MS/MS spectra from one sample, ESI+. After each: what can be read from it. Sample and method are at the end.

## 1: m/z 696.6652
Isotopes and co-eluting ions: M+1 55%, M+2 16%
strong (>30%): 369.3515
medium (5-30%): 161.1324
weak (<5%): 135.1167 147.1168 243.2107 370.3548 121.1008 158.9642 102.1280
[M+NH4]+ of CE 20:1, C47H82O2 (rule-based lipid annotation). Observed at 765 s. Collision energy 21.
Assigned peaks: 369.3515 C27H45+ | 161.1324 C12H17+ | 135.1167 C10H15+

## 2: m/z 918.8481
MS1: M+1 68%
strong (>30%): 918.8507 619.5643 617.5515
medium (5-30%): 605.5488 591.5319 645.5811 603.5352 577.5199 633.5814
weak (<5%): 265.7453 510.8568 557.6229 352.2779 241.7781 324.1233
triacylglycerol; TG 55:2; C58H108O6; [M+NH4]+. Observed at 775 s. Collision energy 21.
Assigned peaks: 918.8507 C58H112NO6+ (precursor) | 645.5811 C42H77O4+ | 633.5814 C41H77O4+ | 619.5643 C40H75O4+ | 617.5515 C40H73O4+ | 605.5488 C39H73O4+ | 603.5352 C39H71O4+ | 577.5199 C37H69O4+

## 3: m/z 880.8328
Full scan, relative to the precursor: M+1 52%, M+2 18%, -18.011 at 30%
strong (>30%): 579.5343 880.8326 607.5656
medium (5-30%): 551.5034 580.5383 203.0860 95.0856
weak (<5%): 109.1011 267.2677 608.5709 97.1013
triacylglycerol; TG 52:0; C55H106O6; [M+NH4]+. Sum composition; the individual chains are not resolved. Observed at 776 s. Collision energy 21.
Assigned peaks: 880.8326 C55H110NO6+ (precursor) | 607.5656 C39H75O4+ | 579.5343 C37H71O4+ | 551.5034 C35H67O4+ | 95.0856 C7H11+

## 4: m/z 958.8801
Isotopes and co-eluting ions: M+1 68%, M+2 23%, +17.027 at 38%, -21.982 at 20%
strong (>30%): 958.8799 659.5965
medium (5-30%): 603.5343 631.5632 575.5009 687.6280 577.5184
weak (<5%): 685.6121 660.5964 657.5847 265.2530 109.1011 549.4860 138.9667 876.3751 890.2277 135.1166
Lipid: TG 58:3 (C61H112O6, [M+NH4]+). Observed at 789 s. Collision energy 21.
Assigned peaks: 958.8799 C61H116NO6+ (precursor) | 687.6280 C45H83O4+ | 685.6121 C45H81O4+ | 659.5965 C43H79O4+ | 603.5343 C39H71O4+ | 577.5184 C37H69O4+ | 265.2530 C18H33O+

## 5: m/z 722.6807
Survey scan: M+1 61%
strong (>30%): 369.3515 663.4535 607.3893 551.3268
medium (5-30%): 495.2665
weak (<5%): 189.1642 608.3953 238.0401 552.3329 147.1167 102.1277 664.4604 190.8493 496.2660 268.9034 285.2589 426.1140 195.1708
Lipid: CE 22:2 (C49H84O2, [M+NH4]+). The chain is known only by its carbons and double bonds. Observed at 772 s. Collision energy 21.
Assigned peaks: 369.3515 C27H45+ | 189.1642 C14H21+

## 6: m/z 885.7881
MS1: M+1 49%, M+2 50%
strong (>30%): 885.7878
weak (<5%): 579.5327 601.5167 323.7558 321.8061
Ion formula probably C55H106NaO6+. Observed at 779 s. Collision energy 21.
Assigned peaks: 885.7878 C55H106NaO6+ (precursor) | 601.5167 C37H70NaO4+ | 579.5327 C35H72NaO4+

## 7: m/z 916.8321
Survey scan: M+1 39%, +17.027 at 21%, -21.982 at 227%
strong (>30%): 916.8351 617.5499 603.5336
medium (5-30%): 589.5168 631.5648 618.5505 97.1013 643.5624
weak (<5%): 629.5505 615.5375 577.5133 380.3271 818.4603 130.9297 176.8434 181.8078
Ion formula probably C58H110NO6+. Observed at 756 s. Collision energy 21.
Assigned peaks: 916.8351 C58H110NO6+ (precursor) | 631.5648 C41H75O4+ | 629.5505 C41H73O4+ | 617.5499 C40H73O4+ | 603.5336 C39H71O4+ | 97.1013 C7H13+

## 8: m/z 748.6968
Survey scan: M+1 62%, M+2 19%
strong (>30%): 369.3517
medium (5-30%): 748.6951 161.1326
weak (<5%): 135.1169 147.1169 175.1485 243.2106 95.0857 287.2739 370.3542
Lipid: CE 24:3 (C51H86O2, [M+NH4]+). The chain is known only by its carbons and double bonds. Observed at 780 s. Collision energy 21.
Assigned peaks: 748.6951 C51H90NO2+ (precursor) | 369.3517 C27H45+ | 161.1326 C12H17+ | 147.1169 C11H15+ | 135.1169 C10H15+

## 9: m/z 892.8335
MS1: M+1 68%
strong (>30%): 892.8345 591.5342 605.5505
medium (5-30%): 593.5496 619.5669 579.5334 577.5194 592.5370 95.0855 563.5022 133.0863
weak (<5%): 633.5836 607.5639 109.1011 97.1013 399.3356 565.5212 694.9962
Level 3: TG 53:1 | C56H106O6 | [M+NH4]+. Sum composition; the individual chains are not resolved. Observed at 770 s. Collision energy 21.
Assigned peaks: 892.8345 C56H110NO6+ (precursor) | 619.5669 C40H75O4+ | 605.5505 C39H73O4+ | 593.5496 C38H73O4+ | 591.5342 C38H71O4+ | 579.5334 C37H71O4+ | 577.5194 C37H69O4+ | 563.5022 C36H67O4+ | 109.1011 C8H13+ | 97.1013 C7H13+ | 95.0855 C7H11+

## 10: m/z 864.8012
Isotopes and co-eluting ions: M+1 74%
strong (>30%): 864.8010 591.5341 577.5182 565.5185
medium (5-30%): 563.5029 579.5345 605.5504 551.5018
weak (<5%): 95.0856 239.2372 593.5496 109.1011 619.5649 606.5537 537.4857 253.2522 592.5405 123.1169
Lipid: TG 51:1 (C54H102O6, [M+NH4]+). Observed at 745 s. Collision energy 21.
Assigned peaks: 864.8010 C54H106NO6+ (precursor) | 605.5504 C39H73O4+ | 593.5496 C38H73O4+ | 591.5341 C38H71O4+ | 579.5345 C37H71O4+ | 577.5182 C37H69O4+ | 565.5185 C36H69O4+ | 563.5029 C36H67O4+ | 551.5018 C35H67O4+ | 239.2372 C16H31O+ | 109.1011 C8H13+ | 95.0856 C7H11+

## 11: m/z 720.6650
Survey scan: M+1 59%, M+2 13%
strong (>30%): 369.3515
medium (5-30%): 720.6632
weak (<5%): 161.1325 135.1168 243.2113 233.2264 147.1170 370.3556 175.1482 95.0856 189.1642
Fragments are those of a cholesteryl ester. Mass fits CE 22:3, C49H82O2, as [M+NH4]+. Observed at 753 s. Collision energy 21.
Assigned peaks: 720.6632 C49H86NO2+ (precursor) | 369.3515 C27H45+ | 161.1325 C12H17+

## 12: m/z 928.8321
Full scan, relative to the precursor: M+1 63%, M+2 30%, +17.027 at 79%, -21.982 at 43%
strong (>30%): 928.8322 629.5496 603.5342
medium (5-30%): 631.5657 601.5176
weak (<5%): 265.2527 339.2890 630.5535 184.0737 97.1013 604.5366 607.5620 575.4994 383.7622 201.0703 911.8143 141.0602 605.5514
triacylglycerol; TG 56:4; C59H106O6; [M+NH4]+. Observed at 748 s. Collision energy 21.
Assigned peaks: 928.8322 C59H110NO6+ (precursor) | 631.5657 C41H75O4+ | 629.5496 C41H73O4+ | 603.5342 C39H71O4+ | 601.5176 C39H69O4+ | 339.2890 C21H39O3+ | 265.2527 C18H33O+

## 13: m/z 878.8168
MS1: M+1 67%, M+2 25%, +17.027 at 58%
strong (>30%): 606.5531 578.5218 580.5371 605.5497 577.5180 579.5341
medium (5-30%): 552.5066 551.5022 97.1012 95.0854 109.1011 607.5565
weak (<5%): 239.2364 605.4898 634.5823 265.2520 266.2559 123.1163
[M+NH4]+ of TG 52:1, C55H104O6 (rule-based lipid annotation). Observed at 755 s. Collision energy 21.
Assigned peaks: 605.5497 C39H73O4+ | 579.5341 C37H71O4+ | 577.5180 C37H69O4+ | 551.5022 C35H67O4+ | 239.2364 C16H31O+ | 109.1011 C8H13+ | 97.1012 C7H13+ | 95.0854 C7H11+

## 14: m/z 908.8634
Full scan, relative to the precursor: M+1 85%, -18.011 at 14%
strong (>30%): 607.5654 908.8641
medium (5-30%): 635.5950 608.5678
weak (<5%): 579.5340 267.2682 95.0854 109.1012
[M+NH4]+ of TG 54:0, C57H110O6 (rule-based lipid annotation). Observed at 800 s. Collision energy 21.
Assigned peaks: 908.8641 C57H114NO6+ (precursor) | 607.5654 C39H75O4+

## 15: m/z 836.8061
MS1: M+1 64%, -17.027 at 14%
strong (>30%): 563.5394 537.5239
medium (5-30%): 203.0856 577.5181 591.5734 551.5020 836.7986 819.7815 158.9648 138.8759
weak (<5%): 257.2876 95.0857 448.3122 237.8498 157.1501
Ion formula probably C53H106NO5+. Observed at 768 s. Collision energy 21.
Assigned peaks: 836.7986 C53H106NO5+ (precursor) | 819.7815 C53H103O5+ (NH3 lost) | 563.5394 C37H71O3+ | 551.5020 C35H67O4+ | 537.5239 C35H69O3+ | 95.0857 C7H11+

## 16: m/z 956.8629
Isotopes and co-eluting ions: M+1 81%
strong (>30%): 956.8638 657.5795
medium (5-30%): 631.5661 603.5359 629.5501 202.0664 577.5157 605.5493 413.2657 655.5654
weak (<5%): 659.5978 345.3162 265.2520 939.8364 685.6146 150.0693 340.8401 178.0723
triacylglycerol; TG 58:4; C61H110O6; [M+NH4]+. Observed at 774 s. Collision energy 21.
Assigned peaks: 956.8638 C61H114NO6+ (precursor) | 939.8364 C61H111O6+ (NH3 lost) | 685.6146 C45H81O4+ | 659.5978 C43H79O4+ | 655.5654 C43H75O4+ | 631.5661 C41H75O4+ | 629.5501 C41H73O4+ | 605.5493 C39H73O4+ | 603.5359 C39H71O4+ | 265.2520 C18H33O+

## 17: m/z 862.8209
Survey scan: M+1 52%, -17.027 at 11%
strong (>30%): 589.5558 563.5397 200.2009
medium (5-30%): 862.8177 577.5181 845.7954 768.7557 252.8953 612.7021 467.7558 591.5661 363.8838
Composition C55H108NO5+; not identified further. Class: Glycerolipids. Observed at 773 s. Collision energy 21.
Assigned peaks: 862.8177 C55H108NO5+ (precursor) | 845.7954 C55H105O5+ (NH3 lost) | 589.5558 C39H73O3+ | 577.5181 C37H69O4+ | 563.5397 C37H71O3+ | 200.2009 C12H26NO+

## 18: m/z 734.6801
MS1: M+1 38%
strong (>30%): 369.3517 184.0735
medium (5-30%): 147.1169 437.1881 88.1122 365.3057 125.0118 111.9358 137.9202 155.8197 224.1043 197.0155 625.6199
The ion is best explained as C50H88NO2+. Observed at 770 s. Collision energy 21.
Assigned peaks: 369.3517 C27H45+ | 147.1169 C11H15+ | 88.1122 C5H14N+

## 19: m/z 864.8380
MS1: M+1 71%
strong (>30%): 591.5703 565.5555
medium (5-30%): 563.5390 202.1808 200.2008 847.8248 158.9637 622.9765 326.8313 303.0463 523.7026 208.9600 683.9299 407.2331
Likely formula C55H106O5 ([M+NH4]+, ion C55H110NO5+). Class: Glycerolipids. Observed at 794 s. Collision energy 21.
Assigned peaks: 591.5703 C39H75O3+ | 565.5555 C37H73O3+ | 563.5390 C37H71O3+ | 202.1808 C11H24NO2+ | 200.2008 C12H26NO+

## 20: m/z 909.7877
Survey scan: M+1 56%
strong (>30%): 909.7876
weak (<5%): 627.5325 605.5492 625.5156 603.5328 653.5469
Ion formula probably C57H106NaO6+. Observed at 762 s. Collision energy 21.
Assigned peaks: 909.7876 C57H106NaO6+ (precursor) | 653.5469 C41H74NaO4+ | 627.5325 C39H72NaO4+ | 625.5156 C39H70NaO4+

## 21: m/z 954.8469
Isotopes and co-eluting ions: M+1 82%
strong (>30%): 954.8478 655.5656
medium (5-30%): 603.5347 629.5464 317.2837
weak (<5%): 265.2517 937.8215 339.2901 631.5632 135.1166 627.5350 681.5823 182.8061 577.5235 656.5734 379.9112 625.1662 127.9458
triacylglycerol; TG 58:5; C61H108O6; [M+NH4]+. Observed at 757 s. Collision energy 21.
Assigned peaks: 954.8478 C61H112NO6+ (precursor) | 937.8215 C61H109O6+ (NH3 lost) | 681.5823 C45H77O4+ | 655.5656 C43H75O4+ | 627.5350 C41H71O4+ | 603.5347 C39H71O4+ | 339.2901 C21H39O3+ | 317.2837 C22H37O+ | 265.2517 C18H33O+ | 135.1166 C10H15+

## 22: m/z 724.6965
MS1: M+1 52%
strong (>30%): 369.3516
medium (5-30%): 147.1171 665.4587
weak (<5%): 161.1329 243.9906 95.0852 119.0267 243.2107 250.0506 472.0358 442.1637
Lipid: CE 22:1 (C49H86O2, [M+NH4]+). Observed at 793 s. Collision energy 21.
Assigned peaks: 369.3516 C27H45+ | 161.1329 C12H17+ | 147.1171 C11H15+

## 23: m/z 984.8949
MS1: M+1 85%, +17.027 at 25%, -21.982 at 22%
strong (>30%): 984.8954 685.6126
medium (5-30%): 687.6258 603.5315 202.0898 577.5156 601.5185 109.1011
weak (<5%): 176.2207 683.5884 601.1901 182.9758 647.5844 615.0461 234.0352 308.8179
triacylglycerol; TG 60:4; C63H114O6; [M+NH4]+. Observed at 797 s. Collision energy 21.
Assigned peaks: 984.8954 C63H118NO6+ (precursor) | 685.6126 C45H81O4+ | 647.5844 C41H77NO4+• | 601.5185 C39H69O4+ | 109.1011 C8H13+

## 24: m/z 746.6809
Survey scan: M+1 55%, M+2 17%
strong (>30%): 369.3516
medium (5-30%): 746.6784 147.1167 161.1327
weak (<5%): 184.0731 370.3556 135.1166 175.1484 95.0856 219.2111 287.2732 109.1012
[M+NH4]+ of CE 24:4, C51H84O2 (rule-based lipid annotation). Observed at 761 s. Collision energy 21.
Assigned peaks: 746.6784 C51H88NO2+ (precursor) | 369.3516 C27H45+ | 161.1327 C12H17+ | 147.1167 C11H15+

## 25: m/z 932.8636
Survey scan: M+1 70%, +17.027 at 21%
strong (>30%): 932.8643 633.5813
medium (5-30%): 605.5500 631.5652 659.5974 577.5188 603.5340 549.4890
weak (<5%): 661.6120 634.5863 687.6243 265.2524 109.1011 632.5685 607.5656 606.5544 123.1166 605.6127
[M+NH4]+ of TG 56:2, C59H110O6 (rule-based lipid annotation). Observed at 785 s. Collision energy 21.
Assigned peaks: 932.8643 C59H114NO6+ (precursor) | 661.6120 C43H81O4+ | 659.5974 C43H79O4+ | 633.5813 C41H77O4+ | 631.5652 C41H75O4+ | 605.5500 C39H73O4+ | 603.5340 C39H71O4+ | 577.5188 C37H69O4+ | 549.4890 C35H65O4+ | 265.2524 C18H33O+ | 109.1011 C8H13+

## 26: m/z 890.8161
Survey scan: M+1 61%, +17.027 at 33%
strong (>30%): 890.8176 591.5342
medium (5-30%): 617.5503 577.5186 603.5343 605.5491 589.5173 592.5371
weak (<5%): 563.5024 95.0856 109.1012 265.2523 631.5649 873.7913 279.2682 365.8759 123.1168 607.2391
Lipid: TG 53:2 (C56H104O6, [M+NH4]+). Observed at 748 s. Collision energy 21.
Assigned peaks: 890.8176 C56H108NO6+ (precursor) | 617.5503 C40H73O4+ | 605.5491 C39H73O4+ | 603.5343 C39H71O4+ | 591.5342 C38H71O4+ | 589.5173 C38H69O4+ | 577.5186 C37H69O4+ | 563.5024 C36H67O4+ | 109.1012 C8H13+ | 95.0856 C7H11+

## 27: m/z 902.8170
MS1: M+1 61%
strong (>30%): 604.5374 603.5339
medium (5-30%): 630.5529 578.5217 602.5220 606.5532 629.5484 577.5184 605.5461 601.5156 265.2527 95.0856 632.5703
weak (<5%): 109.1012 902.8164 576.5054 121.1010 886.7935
Lipid: TG 54:3 (C57H104O6, [M+NH4]+). Observed at 746 s. Collision energy 21.
Assigned peaks: 902.8164 C57H108NO6+ (precursor) | 629.5484 C41H73O4+ | 603.5339 C39H71O4+ | 577.5184 C37H69O4+ | 265.2527 C18H33O+ | 109.1012 C8H13+ | 95.0856 C7H11+

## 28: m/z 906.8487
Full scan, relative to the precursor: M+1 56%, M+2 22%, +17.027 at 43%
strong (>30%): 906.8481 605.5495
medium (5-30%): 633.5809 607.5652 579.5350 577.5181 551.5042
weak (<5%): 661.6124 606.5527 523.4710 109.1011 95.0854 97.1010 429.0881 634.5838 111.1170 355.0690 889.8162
[M+NH4]+ of TG 54:1, C57H108O6 (rule-based lipid annotation). Sum composition; the individual chains are not resolved. Observed at 779 s. Collision energy 21.
Assigned peaks: 906.8481 C57H112NO6+ (precursor) | 661.6124 C43H81O4+ | 633.5809 C41H77O4+ | 607.5652 C39H75O4+ | 605.5495 C39H73O4+ | 579.5350 C37H71O4+ | 577.5181 C37H69O4+ | 551.5042 C35H67O4+ | 523.4710 C33H63O4+ | 109.1011 C8H13+

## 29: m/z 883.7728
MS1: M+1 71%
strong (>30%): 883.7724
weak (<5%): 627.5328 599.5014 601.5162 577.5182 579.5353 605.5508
Likely formula C55H104O6 ([M+Na]+, ion C55H104NaO6+). Class: Glycerolipids. Observed at 757 s. Collision energy 21.
Assigned peaks: 883.7724 C55H104NaO6+ (precursor) | 627.5328 C39H72NaO4+ | 605.5508 C39H73O4+ | 601.5162 C37H70NaO4+ | 599.5014 C37H68NaO4+ | 579.5353 C37H71O4+

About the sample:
Species: Homo sapiens; human cytomegalovirus
Acquired on: Thermo Orbitrap Exploris 240
Preparation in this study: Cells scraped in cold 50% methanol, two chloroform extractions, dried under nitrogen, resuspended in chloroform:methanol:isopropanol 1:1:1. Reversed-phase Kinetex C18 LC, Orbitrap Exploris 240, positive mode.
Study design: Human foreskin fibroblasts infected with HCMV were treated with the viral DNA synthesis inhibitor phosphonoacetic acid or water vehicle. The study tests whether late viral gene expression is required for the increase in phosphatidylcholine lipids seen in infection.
Method: positive mode, reversed phase C18
Strain: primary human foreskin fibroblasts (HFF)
Time: 72 hours post infection
Treatment: HCMV infection with vehicle (water)
Material: cultured primary fibroblast cells
Title: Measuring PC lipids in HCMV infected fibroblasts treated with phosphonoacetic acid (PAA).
